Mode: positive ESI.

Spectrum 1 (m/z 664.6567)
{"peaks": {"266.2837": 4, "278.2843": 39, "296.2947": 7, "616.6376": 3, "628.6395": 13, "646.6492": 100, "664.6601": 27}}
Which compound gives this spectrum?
The ion is C43H86NO3+. Class: Sphingolipids. Estimated probability 1.00. Retention 8.9 min.
Fragment ions: 664.6601: C43H86NO3+ precursor; 646.6492: C43H84NO2+ (loss of H2O); 628.6395: C43H82NO+ (loss of 2 H2O); 296.2947: C19H38NO+; 278.2843: C19H36N+; 266.2837: C18H36N+

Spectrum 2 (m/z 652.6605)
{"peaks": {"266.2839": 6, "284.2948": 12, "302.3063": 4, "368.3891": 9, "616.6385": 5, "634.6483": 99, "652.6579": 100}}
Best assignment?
C42H85NO3, seen as [M+H]+: Cer 42:0;O2. (ceramide). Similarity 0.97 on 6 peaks. Retention 9.0 min.
Fragment ions: 652.6579: C42H86NO3+ precursor; 634.6483: C42H84NO2+ (loss of H2O); 616.6385: C42H82NO+ (loss of 2 H2O); 368.3891: C24H50NO+; 302.3063: C18H40NO2+; 284.2948: C18H38NO+; 266.2839: C18H36N+

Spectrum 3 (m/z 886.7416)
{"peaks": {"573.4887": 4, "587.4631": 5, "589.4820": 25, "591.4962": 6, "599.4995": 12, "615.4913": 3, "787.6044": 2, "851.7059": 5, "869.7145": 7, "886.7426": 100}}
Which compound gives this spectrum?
Best ion formula, uncertain: C55H100NO7+. Retention 9.0 min.
Fragment ions: 886.7426: C55H100NO7+ precursor; 599.4995: C39H67O4+; 591.4962: C37H67O5+; 589.4820: C37H65O5+; 587.4631: C37H63O5+; 573.4887: C37H65O4+

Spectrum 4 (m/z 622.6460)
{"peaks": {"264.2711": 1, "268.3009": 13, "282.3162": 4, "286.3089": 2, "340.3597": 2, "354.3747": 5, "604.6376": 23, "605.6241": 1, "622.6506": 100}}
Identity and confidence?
The ion is C41H84NO2+. Class: Fatty Acyls. Estimated probability 1.00. Retention 9.0 min.
Fragment ions: 622.6506: C41H84NO2+ precursor; 605.6241: C41H81O2+ (loss of NH3); 604.6376: C41H82NO+ (loss of H2O); 354.3747: C23H48NO+; 286.3089: C18H40NO+; 282.3162: C19H40N+; 268.3009: C18H38N+

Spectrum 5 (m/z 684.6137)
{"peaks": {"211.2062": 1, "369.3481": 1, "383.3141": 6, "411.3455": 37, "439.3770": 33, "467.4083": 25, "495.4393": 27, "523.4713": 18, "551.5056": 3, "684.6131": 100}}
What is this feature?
Level 3: TG 38:0 | C41H78O6 | [M+NH4]+. Retention 9.1 min.
Fragment ions: 684.6131: C41H82NO6+ precursor; 523.4713: C33H63O4+ (loss of C8H19NO2); 495.4393: C31H59O4+ (loss of C10H23NO2); 467.4083: C29H55O4+; 439.3770: C27H51O4+; 411.3455: C25H47O4+; 383.3141: C23H43O4+

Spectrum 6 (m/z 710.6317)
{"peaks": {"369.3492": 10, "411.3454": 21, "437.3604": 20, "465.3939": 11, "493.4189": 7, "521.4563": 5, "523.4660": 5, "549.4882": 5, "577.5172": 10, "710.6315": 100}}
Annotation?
Lipid: TG 40:1 (C43H80O6, [M+NH4]+). Retention 9.1 min.
Fragment ions: 710.6315: C43H84NO6+ precursor; 577.5172: C37H69O4+ (loss of C6H15NO2); 549.4882: C35H65O4+ (loss of C8H19NO2); 521.4563: C33H61O4+ (loss of C10H23NO2); 465.3939: C29H53O4+; 437.3604: C27H49O4+; 411.3454: C25H47O4+; 369.3492: C27H45+

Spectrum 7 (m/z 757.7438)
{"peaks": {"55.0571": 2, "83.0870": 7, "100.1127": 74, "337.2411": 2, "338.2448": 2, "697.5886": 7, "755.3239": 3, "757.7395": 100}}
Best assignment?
No annotation. Retention 9.2 min.

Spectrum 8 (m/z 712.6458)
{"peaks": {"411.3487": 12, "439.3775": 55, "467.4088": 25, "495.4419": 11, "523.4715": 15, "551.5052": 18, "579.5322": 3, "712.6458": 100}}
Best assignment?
[M+NH4]+ of TG 40:0, C43H82O6 (rule-based lipid annotation). Retention 9.4 min.
Fragment ions: 712.6458: C43H86NO6+ precursor; 579.5322: C37H71O4+ (loss of C6H15NO2); 551.5052: C35H67O4+ (loss of C8H19NO2); 523.4715: C33H63O4+ (loss of C10H23NO2); 495.4419: C31H59O4+; 467.4088: C29H55O4+; 439.3775: C27H51O4+; 411.3487: C25H47O4+

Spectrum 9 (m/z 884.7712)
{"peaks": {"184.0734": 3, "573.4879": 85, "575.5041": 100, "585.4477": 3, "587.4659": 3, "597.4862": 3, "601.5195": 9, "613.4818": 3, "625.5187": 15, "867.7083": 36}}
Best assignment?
Lipid: TG 53:5 (C56H98O6, [M+NH4]+). Only the total of carbons and double bonds is known. Retention 9.4 min.
Fragment ions: 625.5187: C41H69O4+; 601.5195: C39H69O4+; 575.5041: C37H67O4+; 573.4879: C37H65O4+

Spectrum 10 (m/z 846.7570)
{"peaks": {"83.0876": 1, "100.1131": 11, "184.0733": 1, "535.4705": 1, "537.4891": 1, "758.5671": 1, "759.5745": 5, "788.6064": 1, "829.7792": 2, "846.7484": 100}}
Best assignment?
Not annotated. Retention 9.5 min.

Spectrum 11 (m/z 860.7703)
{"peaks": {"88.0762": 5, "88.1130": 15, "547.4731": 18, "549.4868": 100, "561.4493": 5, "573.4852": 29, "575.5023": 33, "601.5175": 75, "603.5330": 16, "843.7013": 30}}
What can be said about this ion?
The ion is C54H102NO6+. Class: Glycerolipids. Estimated probability 0.99. Retention 9.6 min.
Fragment ions: 603.5330: C39H71O4+; 601.5175: C39H69O4+; 575.5023: C37H67O4+; 573.4852: C37H65O4+; 561.4493: C35H61O5+; 549.4868: C35H65O4+; 547.4731: C35H63O4+

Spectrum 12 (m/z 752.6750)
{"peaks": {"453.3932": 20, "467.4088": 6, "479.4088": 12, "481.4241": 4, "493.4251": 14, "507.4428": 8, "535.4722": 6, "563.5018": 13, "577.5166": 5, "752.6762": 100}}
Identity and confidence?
[M+NH4]+ of TG 43:1, C46H86O6 (rule-based lipid annotation). Only the total of carbons and double bonds is known. Retention 9.6 min.
Fragment ions: 752.6762: C46H90NO6+ precursor; 577.5166: C37H69O4+ (loss of C9H21NO2); 563.5018: C36H67O4+ (loss of C10H23NO2); 535.4722: C34H63O4+; 507.4428: C32H59O4+; 493.4251: C31H57O4+; 481.4241: C30H57O4+; 479.4088: C30H55O4+; 467.4088: C29H55O4+; 453.3932: C28H53O4+

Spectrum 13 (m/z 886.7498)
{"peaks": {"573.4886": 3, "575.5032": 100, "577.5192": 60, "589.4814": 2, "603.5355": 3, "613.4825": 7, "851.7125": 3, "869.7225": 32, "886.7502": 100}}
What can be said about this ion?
Best ion formula, uncertain: C55H100NO7+. Retention 9.7 min.
Fragment ions: 886.7502: C55H100NO7+ precursor; 869.7225: C55H97O7+ (loss of NH3); 613.4825: C39H65O5+; 577.5192: C37H69O4+; 575.5032: C37H67O4+

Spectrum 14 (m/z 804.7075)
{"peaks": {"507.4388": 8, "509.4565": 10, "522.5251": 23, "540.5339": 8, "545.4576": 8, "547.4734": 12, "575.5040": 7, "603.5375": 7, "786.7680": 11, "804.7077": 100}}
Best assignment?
The ion is C50H94NO6+. Class: Glycerolipids. Estimated probability 0.98. Retention 9.7 min.
Fragment ions: 804.7077: C50H94NO6+ precursor; 603.5375: C39H71O4+; 575.5040: C37H67O4+; 547.4734: C35H63O4+; 545.4576: C35H61O4+; 540.5339: C34H70NO3+; 522.5251: C34H68NO2+; 509.4565: C32H61O4+; 507.4388: C32H59O4+

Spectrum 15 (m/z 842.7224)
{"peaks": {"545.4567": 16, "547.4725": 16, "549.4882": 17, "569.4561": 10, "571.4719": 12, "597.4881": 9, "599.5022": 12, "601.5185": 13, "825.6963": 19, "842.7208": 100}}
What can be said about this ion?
Level 3: TG 50:5 | C53H92O6 | [M+NH4]+. Sum composition; the individual chains are not resolved. Retention 9.7 min.
Fragment ions: 842.7208: C53H96NO6+ precursor; 825.6963: C53H93O6+ (loss of NH3); 601.5185: C39H69O4+; 599.5022: C39H67O4+; 597.4881: C39H65O4+; 571.4719: C37H63O4+; 569.4561: C37H61O4+; 549.4882: C35H65O4+; 547.4725: C35H63O4+; 545.4567: C35H61O4+

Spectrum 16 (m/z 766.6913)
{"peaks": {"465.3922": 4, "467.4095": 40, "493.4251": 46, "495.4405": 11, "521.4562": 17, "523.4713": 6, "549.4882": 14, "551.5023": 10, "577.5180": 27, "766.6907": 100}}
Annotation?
triacylglycerol; TG 44:1; C47H88O6; [M+NH4]+. Only the total of carbons and double bonds is known. Retention 9.8 min.
Fragment ions: 766.6907: C47H92NO6+ precursor; 577.5180: C37H69O4+ (loss of C10H23NO2); 551.5023: C35H67O4+; 549.4882: C35H65O4+; 523.4713: C33H63O4+; 521.4562: C33H61O4+; 495.4405: C31H59O4+; 493.4251: C31H57O4+; 467.4095: C29H55O4+; 465.3922: C29H53O4+

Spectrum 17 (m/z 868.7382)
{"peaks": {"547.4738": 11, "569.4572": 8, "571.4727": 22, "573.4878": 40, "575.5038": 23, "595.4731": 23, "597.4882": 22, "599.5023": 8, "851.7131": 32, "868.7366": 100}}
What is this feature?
Level 3: TG 52:6 | C55H94O6 | [M+NH4]+. Retention 9.8 min.
Fragment ions: 868.7366: C55H98NO6+ precursor; 851.7131: C55H95O6+ (loss of NH3); 599.5023: C39H67O4+; 597.4882: C39H65O4+; 595.4731: C39H63O4+; 575.5038: C37H67O4+; 573.4878: C37H65O4+; 571.4727: C37H63O4+; 569.4572: C37H61O4+; 547.4738: C35H63O4+

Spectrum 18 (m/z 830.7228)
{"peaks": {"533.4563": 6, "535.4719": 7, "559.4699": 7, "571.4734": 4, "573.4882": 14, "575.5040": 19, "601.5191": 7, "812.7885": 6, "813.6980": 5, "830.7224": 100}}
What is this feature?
Level 3: TG 49:4 | C52H92O6 | [M+NH4]+. Retention 9.8 min.
Fragment ions: 830.7224: C52H96NO6+ precursor; 813.6980: C52H93O6+ (loss of NH3); 601.5191: C39H69O4+; 575.5040: C37H67O4+; 573.4882: C37H65O4+; 571.4734: C37H63O4+; 559.4699: C36H63O4+; 535.4719: C34H63O4+; 533.4563: C34H61O4+

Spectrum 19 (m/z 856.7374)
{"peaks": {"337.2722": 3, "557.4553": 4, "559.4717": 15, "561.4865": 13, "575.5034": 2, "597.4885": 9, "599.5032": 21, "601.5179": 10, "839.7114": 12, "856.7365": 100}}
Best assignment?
Lipid: TG 51:5 (C54H94O6, [M+NH4]+). Only the total of carbons and double bonds is known. Retention 9.9 min.
Fragment ions: 856.7365: C54H98NO6+ precursor; 839.7114: C54H95O6+ (loss of NH3); 601.5179: C39H69O4+; 599.5032: C39H67O4+; 597.4885: C39H65O4+; 575.5034: C37H67O4+; 561.4865: C36H65O4+; 559.4717: C36H63O4+; 557.4553: C36H61O4+; 337.2722: C21H37O3+

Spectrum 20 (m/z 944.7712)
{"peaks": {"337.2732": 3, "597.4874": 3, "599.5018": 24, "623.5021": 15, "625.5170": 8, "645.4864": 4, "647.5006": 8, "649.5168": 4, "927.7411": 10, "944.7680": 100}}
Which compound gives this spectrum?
triacylglycerol; TG 58:10; C61H98O6; [M+NH4]+. Only the total of carbons and double bonds is known. Retention 9.9 min.
Fragment ions: 944.7680: C61H102NO6+ precursor; 927.7411: C61H99O6+ (loss of NH3); 649.5168: C43H69O4+; 647.5006: C43H67O4+; 645.4864: C43H65O4+; 625.5170: C41H69O4+; 623.5021: C41H67O4+; 599.5018: C39H67O4+; 597.4874: C39H65O4+; 337.2732: C21H37O3+

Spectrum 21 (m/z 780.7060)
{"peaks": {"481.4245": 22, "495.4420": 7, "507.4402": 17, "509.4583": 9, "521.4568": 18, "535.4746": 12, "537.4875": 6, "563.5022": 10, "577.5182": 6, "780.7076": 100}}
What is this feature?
Lipid: TG 45:1 (C48H90O6, [M+NH4]+). Retention 9.9 min.
Fragment ions: 780.7076: C48H94NO6+ precursor; 577.5182: C37H69O4+; 563.5022: C36H67O4+; 537.4875: C34H65O4+; 535.4746: C34H63O4+; 521.4568: C33H61O4+; 509.4583: C32H61O4+; 507.4402: C32H59O4+; 495.4420: C31H59O4+; 481.4245: C30H57O4+

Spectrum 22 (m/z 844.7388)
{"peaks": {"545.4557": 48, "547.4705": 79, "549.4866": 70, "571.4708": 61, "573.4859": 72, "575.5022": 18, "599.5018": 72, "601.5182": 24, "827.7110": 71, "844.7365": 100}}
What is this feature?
Level 3: TG 50:4 | C53H94O6 | [M+NH4]+. Only the total of carbons and double bonds is known. Retention 9.9 min.
Fragment ions: 844.7365: C53H98NO6+ precursor; 827.7110: C53H95O6+ (loss of NH3); 601.5182: C39H69O4+; 599.5018: C39H67O4+; 575.5022: C37H67O4+; 573.4859: C37H65O4+; 571.4708: C37H63O4+; 549.4866: C35H65O4+; 547.4705: C35H63O4+; 545.4557: C35H61O4+

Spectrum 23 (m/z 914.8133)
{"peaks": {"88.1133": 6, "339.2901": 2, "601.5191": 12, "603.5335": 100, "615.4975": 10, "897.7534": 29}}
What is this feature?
Ion C58H108NO6+, likely [M+NH4]+ of C58H104O6; structure open. Class: Glycerolipids. Estimated probability 0.99. Retention 9.9 min.
Fragment ions: 615.4975: C39H67O5+; 603.5335: C39H71O4+; 601.5191: C39H69O4+

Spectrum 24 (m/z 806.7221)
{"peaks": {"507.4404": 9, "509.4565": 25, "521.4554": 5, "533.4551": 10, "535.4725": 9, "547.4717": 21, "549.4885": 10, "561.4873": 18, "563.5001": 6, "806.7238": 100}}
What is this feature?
[M+NH4]+ of TG 47:2, C50H92O6 (rule-based lipid annotation). Retention 9.9 min.
Fragment ions: 806.7238: C50H96NO6+ precursor; 563.5001: C36H67O4+; 561.4873: C36H65O4+; 549.4885: C35H65O4+; 547.4717: C35H63O4+; 535.4725: C34H63O4+; 533.4551: C34H61O4+; 521.4554: C33H61O4+; 509.4565: C32H61O4+; 507.4404: C32H59O4+

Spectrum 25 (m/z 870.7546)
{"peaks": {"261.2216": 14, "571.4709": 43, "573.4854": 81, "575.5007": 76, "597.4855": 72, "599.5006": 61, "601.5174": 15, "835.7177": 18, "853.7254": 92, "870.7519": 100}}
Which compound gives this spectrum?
[M+NH4]+ of TG 52:5, C55H96O6 (rule-based lipid annotation). Only the total of carbons and double bonds is known. Retention 9.9 min.
Fragment ions: 870.7519: C55H100NO6+ precursor; 853.7254: C55H97O6+ (loss of NH3); 835.7177: C55H95O5+ (loss of H2O + NH3); 601.5174: C39H69O4+; 599.5006: C39H67O4+; 597.4855: C39H65O4+; 575.5007: C37H67O4+; 573.4854: C37H65O4+; 571.4709: C37H63O4+; 261.2216: C18H29O+

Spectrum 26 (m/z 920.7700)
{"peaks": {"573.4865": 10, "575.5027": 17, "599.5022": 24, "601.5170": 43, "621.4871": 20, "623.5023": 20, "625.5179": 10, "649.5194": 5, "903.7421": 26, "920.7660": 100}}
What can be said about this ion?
[M+NH4]+ of TG 56:8, C59H98O6 (rule-based lipid annotation). Sum composition; the individual chains are not resolved. Retention 10.0 min.
Fragment ions: 920.7660: C59H102NO6+ precursor; 903.7421: C59H99O6+ (loss of NH3); 649.5194: C43H69O4+; 625.5179: C41H69O4+; 623.5023: C41H67O4+; 621.4871: C41H65O4+; 601.5170: C39H69O4+; 599.5022: C39H67O4+; 575.5027: C37H67O4+; 573.4865: C37H65O4+

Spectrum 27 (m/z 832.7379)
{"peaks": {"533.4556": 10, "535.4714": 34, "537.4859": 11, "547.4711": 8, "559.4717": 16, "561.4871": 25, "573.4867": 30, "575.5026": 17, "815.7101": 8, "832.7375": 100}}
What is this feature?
Lipid: TG 49:3 (C52H94O6, [M+NH4]+). Retention 10.0 min.
Fragment ions: 832.7375: C52H98NO6+ precursor; 815.7101: C52H95O6+ (loss of NH3); 575.5026: C37H67O4+; 573.4867: C37H65O4+; 561.4871: C36H65O4+; 559.4717: C36H63O4+; 547.4711: C35H63O4+; 537.4859: C34H65O4+; 535.4714: C34H63O4+; 533.4556: C34H61O4+

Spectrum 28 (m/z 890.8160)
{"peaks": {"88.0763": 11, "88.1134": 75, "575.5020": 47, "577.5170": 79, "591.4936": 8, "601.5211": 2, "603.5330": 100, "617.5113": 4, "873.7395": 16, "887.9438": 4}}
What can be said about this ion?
The ion is C56H108NO6+. Class: Glycerolipids. Estimated probability 1.00. Retention 10.0 min.
Fragment ions: 603.5330: C39H71O4+; 577.5170: C37H69O4+; 575.5020: C37H67O4+

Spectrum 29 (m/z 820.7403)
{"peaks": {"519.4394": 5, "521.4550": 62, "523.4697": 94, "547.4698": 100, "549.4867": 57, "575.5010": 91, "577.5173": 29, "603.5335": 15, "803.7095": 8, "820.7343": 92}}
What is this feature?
triacylglycerol; TG 48:2; C51H94O6; [M+NH4]+. Retention 10.1 min.
Fragment ions: 820.7343: C51H98NO6+ precursor; 803.7095: C51H95O6+ (loss of NH3); 603.5335: C39H71O4+; 577.5173: C37H69O4+; 575.5010: C37H67O4+; 549.4867: C35H65O4+; 547.4698: C35H63O4+; 523.4697: C33H63O4+; 521.4550: C33H61O4+; 519.4394: C33H59O4+

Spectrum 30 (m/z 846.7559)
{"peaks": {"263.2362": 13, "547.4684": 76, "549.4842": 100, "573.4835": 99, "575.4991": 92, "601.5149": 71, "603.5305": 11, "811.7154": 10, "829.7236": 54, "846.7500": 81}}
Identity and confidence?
triacylglycerol; TG 50:3; C53H96O6; [M+NH4]+. Retention 10.1 min.
Fragment ions: 846.7500: C53H100NO6+ precursor; 829.7236: C53H97O6+ (loss of NH3); 811.7154: C53H95O5+ (loss of H2O + NH3); 603.5305: C39H71O4+; 601.5149: C39H69O4+; 549.4842: C35H65O4+; 547.4684: C35H63O4+; 263.2362: C18H31O+

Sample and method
Source: Homo sapiens
Study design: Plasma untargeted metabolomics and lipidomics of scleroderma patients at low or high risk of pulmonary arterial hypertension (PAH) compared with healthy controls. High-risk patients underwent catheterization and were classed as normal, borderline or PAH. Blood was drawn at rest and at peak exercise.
This injection: method: reversed-phase LC-MS, positive mode, QTOF; treatment: rest; material: plasma; clinical group: scleroderma, high risk, borderline pulmonary pressures
Data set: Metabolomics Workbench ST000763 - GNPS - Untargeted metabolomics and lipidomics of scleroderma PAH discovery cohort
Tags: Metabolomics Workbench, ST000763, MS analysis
